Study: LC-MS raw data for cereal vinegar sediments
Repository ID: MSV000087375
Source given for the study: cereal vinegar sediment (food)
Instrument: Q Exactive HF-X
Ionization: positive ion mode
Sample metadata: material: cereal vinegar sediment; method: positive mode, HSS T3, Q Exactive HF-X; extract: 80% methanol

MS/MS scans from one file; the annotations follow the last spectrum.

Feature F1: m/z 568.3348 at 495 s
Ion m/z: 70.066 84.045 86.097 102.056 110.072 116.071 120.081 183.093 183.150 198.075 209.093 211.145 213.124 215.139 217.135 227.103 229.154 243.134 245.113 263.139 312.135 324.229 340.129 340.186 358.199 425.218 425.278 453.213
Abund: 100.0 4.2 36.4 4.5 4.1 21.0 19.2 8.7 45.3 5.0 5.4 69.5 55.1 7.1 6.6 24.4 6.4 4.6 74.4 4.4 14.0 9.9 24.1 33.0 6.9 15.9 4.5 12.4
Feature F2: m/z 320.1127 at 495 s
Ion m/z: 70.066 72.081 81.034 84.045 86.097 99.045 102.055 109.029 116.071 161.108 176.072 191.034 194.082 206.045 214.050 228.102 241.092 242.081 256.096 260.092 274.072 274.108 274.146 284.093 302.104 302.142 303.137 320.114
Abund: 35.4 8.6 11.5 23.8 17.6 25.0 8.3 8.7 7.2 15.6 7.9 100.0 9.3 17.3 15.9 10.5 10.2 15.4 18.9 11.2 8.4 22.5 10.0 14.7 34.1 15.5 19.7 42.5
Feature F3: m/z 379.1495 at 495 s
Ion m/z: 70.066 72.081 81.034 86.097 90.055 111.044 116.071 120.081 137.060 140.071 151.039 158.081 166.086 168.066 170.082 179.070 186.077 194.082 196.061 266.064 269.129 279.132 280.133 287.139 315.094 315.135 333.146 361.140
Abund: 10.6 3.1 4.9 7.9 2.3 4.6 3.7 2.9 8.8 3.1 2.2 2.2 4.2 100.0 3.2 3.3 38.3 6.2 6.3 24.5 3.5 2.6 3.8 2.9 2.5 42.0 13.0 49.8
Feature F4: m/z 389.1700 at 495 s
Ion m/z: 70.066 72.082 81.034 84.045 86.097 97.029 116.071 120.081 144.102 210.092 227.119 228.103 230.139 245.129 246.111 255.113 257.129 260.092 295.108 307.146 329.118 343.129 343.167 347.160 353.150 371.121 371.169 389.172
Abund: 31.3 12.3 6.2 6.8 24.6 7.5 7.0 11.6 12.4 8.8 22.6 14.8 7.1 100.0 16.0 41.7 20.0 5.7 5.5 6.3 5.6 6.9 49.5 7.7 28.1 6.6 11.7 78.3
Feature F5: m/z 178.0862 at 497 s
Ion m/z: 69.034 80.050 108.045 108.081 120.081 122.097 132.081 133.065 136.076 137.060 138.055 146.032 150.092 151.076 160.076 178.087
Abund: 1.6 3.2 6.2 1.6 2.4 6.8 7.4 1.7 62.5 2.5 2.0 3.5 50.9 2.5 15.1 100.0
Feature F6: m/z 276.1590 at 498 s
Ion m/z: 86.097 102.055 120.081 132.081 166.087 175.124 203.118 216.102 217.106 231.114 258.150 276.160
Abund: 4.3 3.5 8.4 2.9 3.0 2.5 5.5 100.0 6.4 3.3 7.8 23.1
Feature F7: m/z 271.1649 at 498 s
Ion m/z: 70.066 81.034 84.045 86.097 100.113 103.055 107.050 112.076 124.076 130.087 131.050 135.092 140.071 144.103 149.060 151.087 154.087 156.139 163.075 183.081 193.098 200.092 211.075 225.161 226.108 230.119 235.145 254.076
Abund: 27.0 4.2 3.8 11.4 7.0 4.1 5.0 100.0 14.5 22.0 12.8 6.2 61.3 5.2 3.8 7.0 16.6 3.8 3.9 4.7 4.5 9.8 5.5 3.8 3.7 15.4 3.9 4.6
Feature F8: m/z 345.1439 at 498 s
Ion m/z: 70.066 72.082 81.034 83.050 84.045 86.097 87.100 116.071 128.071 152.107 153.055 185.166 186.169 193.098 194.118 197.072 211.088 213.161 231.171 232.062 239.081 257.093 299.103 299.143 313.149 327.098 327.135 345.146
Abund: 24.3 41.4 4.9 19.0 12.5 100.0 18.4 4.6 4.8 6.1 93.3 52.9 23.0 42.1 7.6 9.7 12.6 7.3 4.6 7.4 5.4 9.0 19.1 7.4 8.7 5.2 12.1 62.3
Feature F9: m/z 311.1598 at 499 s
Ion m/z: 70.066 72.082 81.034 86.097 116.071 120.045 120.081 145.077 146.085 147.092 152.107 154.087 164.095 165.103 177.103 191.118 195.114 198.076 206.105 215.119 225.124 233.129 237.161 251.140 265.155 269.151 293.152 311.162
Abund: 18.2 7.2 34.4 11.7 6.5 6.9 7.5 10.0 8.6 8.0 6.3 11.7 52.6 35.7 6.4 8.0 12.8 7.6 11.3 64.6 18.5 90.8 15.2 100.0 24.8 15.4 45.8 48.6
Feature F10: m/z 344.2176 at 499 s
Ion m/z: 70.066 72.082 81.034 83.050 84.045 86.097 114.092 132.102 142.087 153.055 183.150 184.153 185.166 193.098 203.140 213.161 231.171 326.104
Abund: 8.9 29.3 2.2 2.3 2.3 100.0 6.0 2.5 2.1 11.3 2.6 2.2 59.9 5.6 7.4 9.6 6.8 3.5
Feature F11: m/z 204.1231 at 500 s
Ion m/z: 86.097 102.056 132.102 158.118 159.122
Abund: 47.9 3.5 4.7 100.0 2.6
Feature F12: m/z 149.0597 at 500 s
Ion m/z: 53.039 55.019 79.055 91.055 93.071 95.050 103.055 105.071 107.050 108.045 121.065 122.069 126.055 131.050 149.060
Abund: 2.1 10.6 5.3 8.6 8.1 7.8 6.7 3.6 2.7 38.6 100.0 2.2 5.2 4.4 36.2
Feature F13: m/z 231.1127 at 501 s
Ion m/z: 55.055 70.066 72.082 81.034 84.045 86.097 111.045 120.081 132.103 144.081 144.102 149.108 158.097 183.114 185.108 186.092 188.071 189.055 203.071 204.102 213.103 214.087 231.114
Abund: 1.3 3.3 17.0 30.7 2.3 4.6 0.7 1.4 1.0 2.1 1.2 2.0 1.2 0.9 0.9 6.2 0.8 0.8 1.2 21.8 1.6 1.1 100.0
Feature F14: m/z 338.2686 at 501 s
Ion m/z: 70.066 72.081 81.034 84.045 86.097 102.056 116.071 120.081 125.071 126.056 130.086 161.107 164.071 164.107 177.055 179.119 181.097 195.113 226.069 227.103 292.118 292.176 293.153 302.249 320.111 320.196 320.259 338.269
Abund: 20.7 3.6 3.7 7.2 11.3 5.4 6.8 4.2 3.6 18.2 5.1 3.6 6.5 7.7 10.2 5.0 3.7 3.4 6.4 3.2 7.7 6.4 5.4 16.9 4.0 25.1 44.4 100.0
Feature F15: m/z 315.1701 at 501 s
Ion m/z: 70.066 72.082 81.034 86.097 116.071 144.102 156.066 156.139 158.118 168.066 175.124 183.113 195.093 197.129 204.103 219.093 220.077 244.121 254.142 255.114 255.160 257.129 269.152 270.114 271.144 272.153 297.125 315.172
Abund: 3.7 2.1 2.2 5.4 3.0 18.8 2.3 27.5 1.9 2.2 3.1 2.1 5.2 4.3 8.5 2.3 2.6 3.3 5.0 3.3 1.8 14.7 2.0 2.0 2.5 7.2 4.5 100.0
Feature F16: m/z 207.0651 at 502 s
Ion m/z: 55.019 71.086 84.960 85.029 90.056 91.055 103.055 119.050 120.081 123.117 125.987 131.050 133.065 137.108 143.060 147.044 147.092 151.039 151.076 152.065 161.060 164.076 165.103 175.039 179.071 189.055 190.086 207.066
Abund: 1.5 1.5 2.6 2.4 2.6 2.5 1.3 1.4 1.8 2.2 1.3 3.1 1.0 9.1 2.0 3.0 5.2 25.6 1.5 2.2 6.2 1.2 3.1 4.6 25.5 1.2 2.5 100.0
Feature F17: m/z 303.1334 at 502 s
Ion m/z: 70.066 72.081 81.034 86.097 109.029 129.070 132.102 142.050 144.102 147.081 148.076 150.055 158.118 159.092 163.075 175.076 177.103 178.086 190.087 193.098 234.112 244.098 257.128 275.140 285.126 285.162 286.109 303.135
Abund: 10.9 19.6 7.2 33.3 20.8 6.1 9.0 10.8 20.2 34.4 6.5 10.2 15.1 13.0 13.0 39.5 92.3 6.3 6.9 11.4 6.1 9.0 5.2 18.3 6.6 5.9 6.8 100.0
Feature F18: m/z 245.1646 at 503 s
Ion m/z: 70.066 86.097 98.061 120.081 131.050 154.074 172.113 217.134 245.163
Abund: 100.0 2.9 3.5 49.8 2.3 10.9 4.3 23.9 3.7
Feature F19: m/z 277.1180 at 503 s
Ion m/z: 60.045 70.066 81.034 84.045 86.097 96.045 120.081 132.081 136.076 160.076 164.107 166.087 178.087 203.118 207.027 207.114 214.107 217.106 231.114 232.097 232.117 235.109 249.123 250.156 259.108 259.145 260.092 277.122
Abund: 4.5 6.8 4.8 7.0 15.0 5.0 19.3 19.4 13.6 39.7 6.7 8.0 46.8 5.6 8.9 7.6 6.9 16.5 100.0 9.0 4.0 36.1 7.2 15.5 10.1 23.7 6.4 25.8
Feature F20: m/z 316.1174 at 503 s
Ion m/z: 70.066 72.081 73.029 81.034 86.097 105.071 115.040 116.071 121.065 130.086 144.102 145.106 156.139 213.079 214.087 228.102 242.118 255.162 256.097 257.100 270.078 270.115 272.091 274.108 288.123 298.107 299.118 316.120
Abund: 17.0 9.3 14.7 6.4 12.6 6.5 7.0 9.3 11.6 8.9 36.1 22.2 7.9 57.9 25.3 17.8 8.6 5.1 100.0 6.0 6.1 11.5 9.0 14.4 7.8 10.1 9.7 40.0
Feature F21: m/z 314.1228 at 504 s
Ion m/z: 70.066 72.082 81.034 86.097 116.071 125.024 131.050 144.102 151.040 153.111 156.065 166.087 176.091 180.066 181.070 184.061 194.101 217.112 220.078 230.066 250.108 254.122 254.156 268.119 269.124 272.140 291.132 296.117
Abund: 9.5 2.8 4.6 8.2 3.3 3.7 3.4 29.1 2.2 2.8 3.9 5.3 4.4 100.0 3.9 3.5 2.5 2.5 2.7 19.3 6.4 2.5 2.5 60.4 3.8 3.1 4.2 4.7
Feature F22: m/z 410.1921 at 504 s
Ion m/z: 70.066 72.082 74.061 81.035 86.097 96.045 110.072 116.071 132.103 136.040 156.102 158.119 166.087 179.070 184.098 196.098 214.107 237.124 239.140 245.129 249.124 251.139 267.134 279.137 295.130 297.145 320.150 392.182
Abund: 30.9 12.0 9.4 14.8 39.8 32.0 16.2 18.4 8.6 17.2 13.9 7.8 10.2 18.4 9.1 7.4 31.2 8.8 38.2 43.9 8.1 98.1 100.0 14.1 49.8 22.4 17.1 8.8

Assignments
F1 (568.3348): Ion C27H46N5O8+, likely [M+H]+ of C27H45N5O8; structure open.
Peak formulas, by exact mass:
m/z 453.213 C21H31N3O8+•
m/z 425.278 C21H37N4O5+ (C6H9NO3 lost)
m/z 425.218 C22H33O8+ (C5H13N5 lost)
m/z 358.199 C16H28N3O6+
m/z 324.229 C17H30N3O3+
m/z 312.135 C17H18N3O3+
m/z 263.139 C14H19N2O3+
m/z 245.113 C8H15N5O4+•
m/z 243.134 C11H19N2O4+
m/z 227.103 C10H15N2O4+
m/z 217.135 C13H17N2O+
m/z 215.139 C10H19N2O3+
m/z 213.124 C10H17N2O3+
m/z 211.145 C11H19N2O2+
m/z 209.093 C10H13N2O3+
m/z 183.150 C10H19N2O+
m/z 183.093 C12H11N2+
m/z 120.081 C8H10N+
m/z 116.071 C5H10NO2+
m/z 110.072 C5H8N3+
m/z 102.056 C4H8NO2+
m/z 86.097 C5H12N+
m/z 84.045 C4H6NO+
m/z 70.066 C4H8N+
F2 (320.1127): Ion formula C16H18NO6+; adduct and structure open.
Peak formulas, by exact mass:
m/z 320.114 C16H18NO6+ precursor
m/z 302.104 C16H16NO5+ (H2O lost)
m/z 284.093 C16H14NO4+ (2 H2O lost)
m/z 274.108 C15H16NO4+ (CH2O2 lost)
m/z 274.072 C14H12NO5+ (C2H6O lost)
m/z 260.092 C14H14NO4+ (C2H4O2 lost)
m/z 256.096 C12H16O6+•
m/z 228.102 C14H14NO2+ (C2H4O4 lost)
m/z 206.045 C10H8NO4+ (C6H10O2 lost)
m/z 194.082 C10H12NO3+ (C6H6O3 lost)
m/z 191.034 C10H7O4+ (C6H11NO2 lost)
m/z 176.072 C10H10NO2+ (C6H8O4 lost)
m/z 116.071 C5H10NO2+
m/z 109.029 C6H5O2+
m/z 102.055 C4H8NO2+
m/z 99.045 C5H7O2+
m/z 86.097 C5H12N+
m/z 84.045 C4H6NO+
m/z 81.034 C5H5O+
m/z 72.081 C4H10N+
m/z 70.066 C4H8N+
F3 (379.1495): Ion C18H23N2O7+, likely [M+H]+ of C18H22N2O7; structure open. Class: Carboxylic acids and derivatives.
Peak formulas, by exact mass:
m/z 333.146 C17H21N2O5+ (CH2O2 lost)
m/z 315.135 C17H19N2O4+ (CH2O2 + H2O lost)
m/z 196.061 C9H10NO4+ (C9H13NO3 lost)
m/z 194.082 C10H12NO3+ (C8H11NO4 lost)
m/z 186.077 C8H12NO4+ (C10H11NO3 lost)
m/z 168.066 C8H10NO3+
m/z 166.086 C9H12NO2+
m/z 137.060 C8H9O2+
m/z 111.044 C6H7O2+
m/z 86.097 C5H12N+
m/z 81.034 C5H5O+
m/z 70.066 C4H8N+
F4 (389.1700): Level 4: C20H25N2O6+.
Peak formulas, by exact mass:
m/z 389.172 C20H25N2O6+ precursor
m/z 353.150 C20H21N2O4+ (2 H2O lost)
m/z 343.167 C19H23N2O4+ (CH2O2 lost)
m/z 307.146 C19H19N2O2+ (CH6O4 lost)
m/z 295.108 C17H15N2O3+ (C3H10O3 lost)
m/z 260.092 C14H14NO4+ (C6H11NO2 lost)
m/z 257.129 C15H17N2O2+ (C5H8O4 lost)
m/z 255.113 C15H15N2O2+ (C5H10O4 lost)
m/z 245.129 C14H17N2O2+ (C6H8O4 lost)
m/z 230.139 C11H20NO4+ (C9H5NO2 lost)
m/z 228.103 C14H14NO2+ (C6H11NO4 lost)
m/z 227.119 C14H15N2O+ (C6H10O5 lost)
m/z 210.092 C14H12NO+ (C6H13NO5 lost)
m/z 144.102 C7H14NO2+
m/z 120.081 C8H10N+
m/z 116.071 C5H10NO2+
m/z 97.029 C5H5O2+
m/z 86.097 C5H12N+
m/z 84.045 C4H6NO+
m/z 81.034 C5H5O+
m/z 72.082 C4H10N+
m/z 70.066 C4H8N+
F5 (178.0862): Ion formula C10H12NO2+; adduct and structure open.
Peak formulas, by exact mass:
m/z 178.087 C10H12NO2+ precursor
m/z 160.076 C10H10NO+ (H2O lost)
m/z 151.076 C9H11O2+ (HCN lost)
m/z 150.092 C9H12NO+ (CO lost)
m/z 136.076 C8H10NO+ (C2H2O lost)
m/z 132.081 C9H10N+ (CH2O2 lost)
m/z 122.097 C8H12N+ (C2O2 lost)
m/z 108.045 C6H6NO+ (C4H6O lost)
m/z 80.050 C5H6N+ (C5H6O2 lost)
F6 (276.1590): Ion C16H22NO3+, likely [M+H]+ of C16H21NO3; structure open.
Peak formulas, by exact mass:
m/z 276.160 C16H22NO3+ precursor
m/z 258.150 C16H20NO2+ (H2O lost)
m/z 216.102 C13H14NO2+ (C3H8O lost)
m/z 120.081 C8H10N+ (C8H12O3 lost)
m/z 86.097 C5H12N+ (C11H10O3 lost)
F7 (271.1649): Ion C13H23N2O4+, likely [M+H]+ of C13H22N2O4; structure open.
Peak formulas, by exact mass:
m/z 200.092 C9H14NO4+ (C4H9N lost)
m/z 193.098 C10H13N2O2+ (C3H10O2 lost)
m/z 154.087 C8H12NO2+ (C5H11NO2 lost)
m/z 151.087 C8H11N2O+ (C5H12O3 lost)
m/z 144.103 C7H14NO2+ (C6H9NO2 lost)
m/z 140.071 C7H10NO2+ (C6H13NO2 lost)
m/z 135.092 C8H11N2+ (C5H12O4 lost)
m/z 131.050 C9H7O+ (C4H16N2O3 lost)
m/z 130.087 C6H12NO2+ (C7H11NO2 lost)
m/z 124.076 C7H10NO+ (C6H13NO3 lost)
m/z 112.076 C6H10NO+ (C7H13NO3 lost)
m/z 107.050 C7H7O+ (C6H16N2O3 lost)
m/z 103.055 C8H7+ (C5H16N2O4 lost)
m/z 100.113 C6H14N+ (C7H9NO4 lost)
m/z 86.097 C5H12N+ (C8H11NO4 lost)
m/z 81.034 C5H5O+ (C8H18N2O3 lost)
m/z 70.066 C4H8N+
F8 (345.1439): Ion formula C18H21N2O5+; adduct and structure open.
Peak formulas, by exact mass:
m/z 345.146 C18H21N2O5+ precursor
m/z 327.135 C18H19N2O4+ (H2O lost)
m/z 299.103 C16H15N2O4+ (C2H6O lost)
m/z 257.093 C14H13N2O3+ (C4H8O2 lost)
m/z 232.062 C12H10NO4+ (C6H11NO lost)
m/z 211.088 C13H11N2O+ (C5H10O4 lost)
m/z 197.072 C12H9N2O+ (C6H12O4 lost)
m/z 194.118 C11H16NO2+ (C7H5NO3 lost)
m/z 193.098 C10H13N2O2+ (C8H8O3 lost)
m/z 153.055 C8H9O3+ (C10H12N2O2 lost)
m/z 152.107 C9H14NO+ (C9H7NO4 lost)
m/z 128.071 C6H10NO2+
m/z 116.071 C5H10NO2+
m/z 86.097 C5H12N+
m/z 84.045 C4H6NO+
m/z 83.050 C5H7O+
m/z 81.034 C5H5O+
m/z 72.082 C4H10N+
m/z 70.066 C4H8N+
F9 (311.1598): Ion C15H23N2O5+, likely [M+H]+ of C15H22N2O5; structure open.
Peak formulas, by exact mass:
m/z 311.162 C15H23N2O5+ precursor
m/z 269.151 C13H21N2O4+ (C2H2O lost)
m/z 265.155 C14H21N2O3+ (CH2O2 lost)
m/z 251.140 C13H19N2O3+ (C2H4O2 lost)
m/z 237.161 C13H21N2O2+ (C2H2O3 lost)
m/z 233.129 C13H17N2O2+ (C2H6O3 lost)
m/z 225.124 C11H17N2O3+ (C4H6O2 lost)
m/z 215.119 C13H15N2O+ (C2H8O4 lost)
m/z 206.105 C11H14N2O2+•
m/z 198.076 C9H12NO4+ (C6H11NO lost)
m/z 195.114 C10H15N2O2+ (C5H8O3 lost)
m/z 191.118 C11H15N2O+ (C4H8O4 lost)
m/z 177.103 C10H13N2O+ (C5H10O4 lost)
m/z 165.103 C9H13N2O+ (C6H10O4 lost)
m/z 164.095 C9H12N2O+•
m/z 154.087 C8H12NO2+ (C7H11NO3 lost)
m/z 152.107 C9H14NO+ (C6H9NO4 lost)
m/z 147.092 C9H11N2+ (C6H12O5 lost)
m/z 145.077 C9H9N2+ (C6H14O5 lost)
m/z 120.081 C8H10N+ (C7H13NO5 lost)
m/z 120.045 C7H6NO+ (C8H17NO4 lost)
m/z 116.071 C5H10NO2+ (C10H13NO3 lost)
m/z 86.097 C5H12N+
m/z 81.034 C5H5O+
m/z 72.082 C4H10N+
m/z 70.066 C4H8N+
F10 (344.2176): Ion C16H30N3O5+, likely [M+H]+ of C16H29N3O5; structure open.
Peak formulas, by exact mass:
m/z 231.171 C11H23N2O3+ (C5H7NO2 lost)
m/z 213.161 C11H21N2O2+ (C5H9NO3 lost)
m/z 203.140 C9H19N2O3+ (C7H11NO2 lost)
m/z 185.166 C10H21N2O+ (C6H9NO4 lost)
m/z 153.055 C8H9O3+ (C8H21N3O2 lost)
m/z 114.092 C6H12NO+
m/z 86.097 C5H12N+
m/z 72.082 C4H10N+
m/z 70.066 C4H8N+
F11 (204.1231): Ion formula C9H18NO4+; adduct and structure open.
Peak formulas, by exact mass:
m/z 158.118 C8H16NO2+ (CH2O2 lost)
m/z 132.102 C6H14NO2+ (C3H4O2 lost)
m/z 86.097 C5H12N+ (C4H6O4 lost)
F12 (149.0597): Ion formula C9H9O2+; adduct and structure open.
Peak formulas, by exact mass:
m/z 149.060 C9H9O2+ precursor
m/z 131.050 C9H7O+ (H2O lost)
m/z 121.065 C8H9O+ (CO lost)
m/z 103.055 C8H7+ (CH2O2 lost)
m/z 95.050 C6H7O+ (C3H2O lost)
m/z 93.071 C7H9+ (C2O2 lost)
m/z 91.055 C7H7+ (C2H2O2 lost)
m/z 79.055 C6H7+ (C3H2O2 lost)
m/z 55.019 C3H3O+ (C6H6O lost)
F13 (231.1127): Ion formula C13H15N2O2+; adduct and structure open.
Peak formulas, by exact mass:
m/z 231.114 C13H15N2O2+ precursor
m/z 213.103 C13H13N2O+ (H2O lost)
m/z 204.102 C12H14NO2+ (HCN lost)
m/z 186.092 C12H12NO+ (CH3NO lost)
m/z 149.108 C9H13N2+ (C4H2O2 lost)
m/z 144.081 C10H10N+ (C3H5NO2 lost)
m/z 120.081 C8H10N+ (C5H5NO2 lost)
m/z 84.045 C4H6NO+ (C9H9NO lost)
m/z 81.034 C5H5O+ (C8H10N2O lost)
m/z 72.082 C4H10N+ (C9H5NO2 lost)
m/z 70.066 C4H8N+ (C9H7NO2 lost)
m/z 55.055 C4H7+ (C9H8N2O2 lost)
F14 (338.2686): Ion formula C20H36NO3+; adduct and structure open.
Peak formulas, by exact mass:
m/z 338.269 C20H36NO3+ precursor
m/z 320.259 C20H34NO2+ (H2O lost)
m/z 302.249 C20H32NO+ (2 H2O lost)
m/z 164.107 C10H14NO+ (C10H22O2 lost)
m/z 164.071 C9H10NO2+ (C11H26O lost)
m/z 130.086 C6H12NO2+
m/z 126.056 C6H8NO2+
m/z 120.081 C8H10N+
m/z 116.071 C5H10NO2+
m/z 102.056 C4H8NO2+
m/z 86.097 C5H12N+
m/z 84.045 C4H6NO+
m/z 81.034 C5H5O+
m/z 72.081 C4H10N+
m/z 70.066 C4H8N+
F15 (315.1701): Ion C18H23N2O3+, likely [M+H]+ of C18H22N2O3; structure open.
Peak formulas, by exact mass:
m/z 315.172 C18H23N2O3+ precursor
m/z 272.153 C16H20N2O2+•
m/z 270.114 C16H16NO3+ (C2H7N lost)
m/z 257.129 C15H17N2O2+ (C3H6O lost)
m/z 255.114 C15H15N2O2+ (C3H8O lost)
m/z 254.142 C16H18N2O+•
m/z 244.121 C14H16N2O2+•
m/z 220.077 C15H10NO+ (C3H13NO2 lost)
m/z 219.093 C15H11N2+ (C3H12O3 lost)
m/z 204.103 C12H14NO2+ (C6H9NO lost)
m/z 197.129 C10H17N2O2+ (C8H6O lost)
m/z 195.093 C13H11N2+ (C5H12O3 lost)
m/z 183.113 C9H15N2O2+ (C9H8O lost)
m/z 175.124 C11H15N2+ (C7H8O3 lost)
m/z 168.066 C8H10NO3+ (C10H13N lost)
m/z 158.118 C8H16NO2+ (C10H7NO lost)
m/z 156.139 C9H18NO+ (C9H5NO2 lost)
m/z 156.066 C7H10NO3+ (C11H13N lost)
m/z 144.102 C7H14NO2+ (C11H9NO lost)
m/z 116.071 C5H10NO2+ (C13H13NO lost)
m/z 86.097 C5H12N+
m/z 81.034 C5H5O+
m/z 72.082 C4H10N+
m/z 70.066 C4H8N+
F16 (207.0651): Ion formula C11H11O4+; adduct and structure open.
Structure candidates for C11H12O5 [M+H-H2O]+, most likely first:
4-(4-hydroxy-3-methoxyphenyl)-4-oxobutanoic acid, COc1cc(C(=O)CCC(=O)O)ccc1O: 0.14
not listed: 0.86
Peak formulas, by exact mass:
m/z 207.066 C11H11O4+ precursor
m/z 189.055 C11H9O3+ (H2O lost)
m/z 179.071 C10H11O3+ (CO lost)
m/z 175.039 C10H7O3+ (CH4O lost)
m/z 161.060 C10H9O2+ (CH2O2 lost)
m/z 151.076 C9H11O2+ (C2O2 lost)
m/z 151.039 C8H7O3+ (C3H4O lost)
m/z 147.044 C9H7O2+ (C2H4O2 lost)
m/z 131.050 C9H7O+ (C2H4O3 lost)
m/z 119.050 C8H7O+ (C3H4O3 lost)
m/z 103.055 C8H7+ (C3H4O4 lost)
m/z 91.055 C7H7+ (C4H4O4 lost)
m/z 85.029 C4H5O2+ (C7H6O2 lost)
m/z 55.019 C3H3O+ (C8H8O3 lost)
F17 (303.1334): Ion formula C16H19N2O4+; adduct and structure open.
Peak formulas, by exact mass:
m/z 303.135 C16H19N2O4+ precursor
m/z 286.109 C16H16NO4+ (NH3 lost)
m/z 275.140 C15H19N2O3+ (CO lost)
m/z 244.098 C14H14NO3+ (C2H5NO lost)
m/z 193.098 C10H13N2O2+ (C6H6O2 lost)
m/z 190.087 C11H12NO2+ (C5H7NO2 lost)
m/z 178.086 C10H12NO2+ (C6H7NO2 lost)
m/z 177.103 C10H13N2O+ (C6H6O3 lost)
m/z 175.076 C11H11O2+ (C5H8N2O2 lost)
m/z 163.075 C10H11O2+ (C6H8N2O2 lost)
m/z 159.092 C10H11N2+ (C6H8O4 lost)
m/z 150.055 C8H8NO2+ (C8H11NO2 lost)
m/z 148.076 C9H10NO+ (C7H9NO3 lost)
m/z 147.081 C10H11O+ (C6H8N2O3 lost)
m/z 144.102 C7H14NO2+ (C9H5NO2 lost)
m/z 142.050 C6H8NO3+ (C10H11NO lost)
m/z 132.102 C6H14NO2+ (C10H5NO2 lost)
m/z 129.070 C10H9+ (C6H10N2O4 lost)
m/z 109.029 C6H5O2+ (C10H14N2O2 lost)
m/z 86.097 C5H12N+
m/z 81.034 C5H5O+
m/z 72.081 C4H10N+
m/z 70.066 C4H8N+
F18 (245.1646): Ion formula C15H21N2O+; adduct and structure open.
Peak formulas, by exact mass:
m/z 217.134 C13H17N2O+ (C2H4 lost)
m/z 172.113 C12H14N+ (C3H7NO lost)
m/z 120.081 C8H10N+ (C7H11NO lost)
m/z 70.066 C4H8N+ (C11H13NO lost)
F19 (277.1180): Ion C14H17N2O4+, likely [M+H]+ of C14H16N2O4; structure open.
Peak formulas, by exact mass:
m/z 277.122 C14H17N2O4+ precursor
m/z 260.092 C14H14NO4+ (NH3 lost)
m/z 259.108 C14H15N2O3+ (H2O lost)
m/z 235.109 C12H15N2O3+ (C2H2O lost)
m/z 232.097 C13H14NO3+ (CH3NO lost)
m/z 231.114 C13H15N2O2+ (CH2O2 lost)
m/z 207.114 C11H15N2O2+ (C3H2O2 lost)
m/z 203.118 C12H15N2O+ (C2H2O3 lost)
m/z 178.087 C10H12NO2+ (C4H5NO2 lost)
m/z 166.087 C9H12NO2+ (C5H5NO2 lost)
m/z 164.107 C10H14NO+ (C4H3NO3 lost)
m/z 160.076 C10H10NO+ (C4H7NO3 lost)
m/z 136.076 C8H10NO+ (C6H7NO3 lost)
m/z 132.081 C9H10N+ (C5H7NO4 lost)
m/z 120.081 C8H10N+ (C6H7NO4 lost)
m/z 96.045 C5H6NO+ (C9H11NO3 lost)
m/z 86.097 C5H12N+ (C9H5NO4 lost)
m/z 84.045 C4H6NO+ (C10H11NO3 lost)
m/z 81.034 C5H5O+ (C9H12N2O3 lost)
m/z 70.066 C4H8N+
m/z 60.045 C2H6NO+
F20 (316.1174): Ion formula C17H18NO5+; adduct and structure open.
Peak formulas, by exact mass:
m/z 316.120 C17H18NO5+ precursor
m/z 288.123 C16H18NO4+ (CO lost)
m/z 274.108 C15H16NO4+ (C2H2O lost)
m/z 256.097 C15H14NO3+ (C2H4O2 lost)
m/z 242.118 C15H16NO2+ (C2H2O3 lost)
m/z 228.102 C14H14NO2+ (C3H4O3 lost)
m/z 214.087 C13H12NO2+ (C4H6O3 lost)
m/z 213.079 C13H11NO2+•
m/z 130.086 C6H12NO2+ (C11H6O3 lost)
m/z 121.065 C8H9O+ (C9H9NO4 lost)
m/z 116.071 C5H10NO2+
m/z 115.040 C5H7O3+
m/z 105.071 C8H9+
m/z 86.097 C5H12N+
m/z 81.034 C5H5O+
m/z 73.029 C3H5O2+
m/z 72.081 C4H10N+
m/z 70.066 C4H8N+
F21 (314.1228): Ion C14H20NO7+, likely [M+H]+ of C14H19NO7; structure open.
Peak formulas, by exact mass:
m/z 268.119 C13H18NO5+ (CH2O2 lost)
m/z 250.108 C13H16NO4+ (CH2O2 + H2O lost)
m/z 230.066 C9H12NO6+ (C5H8O lost)
m/z 180.066 C9H10NO3+ (C5H10O4 lost)
m/z 166.087 C9H12NO2+ (C5H8O5 lost)
m/z 144.102 C7H14NO2+ (C7H6O5 lost)
m/z 86.097 C5H12N+
m/z 81.034 C5H5O+
m/z 70.066 C4H8N+
F22 (410.1921): Ion C19H28N3O7+, likely [M+H]+ of C19H27N3O7; structure open.
Peak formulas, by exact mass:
m/z 392.182 C19H26N3O6+ (H2O lost)
m/z 320.150 C17H22NO5+ (C2H6N2O2 lost)
m/z 295.130 C14H19N2O5+ (C5H9NO2 lost)
m/z 279.137 C17H17N3O+•
m/z 267.134 C13H19N2O4+ (C6H9NO3 lost)
m/z 251.139 C13H19N2O3+ (C6H9NO4 lost)
m/z 249.124 C13H17N2O3+ (C6H11NO4 lost)
m/z 245.129 C14H17N2O2+ (C5H11NO5 lost)
m/z 239.140 C12H19N2O3+ (C7H9NO4 lost)
m/z 237.124 C12H17N2O3+ (C7H11NO4 lost)
m/z 214.107 C10H16NO4+ (C9H12N2O3 lost)
m/z 196.098 C10H14NO3+
m/z 184.098 C9H14NO3+
m/z 179.070 C10H11O3+
m/z 166.087 C9H12NO2+
m/z 158.119 C8H16NO2+
m/z 156.102 C8H14NO2+
m/z 136.040 C7H6NO2+
m/z 132.103 C6H14NO2+
m/z 116.071 C5H10NO2+
m/z 110.072 C5H8N3+
m/z 96.045 C5H6NO+
m/z 86.097 C5H12N+
m/z 81.035 C5H5O+
m/z 74.061 C3H8NO+
m/z 72.082 C4H10N+
m/z 70.066 C4H8N+
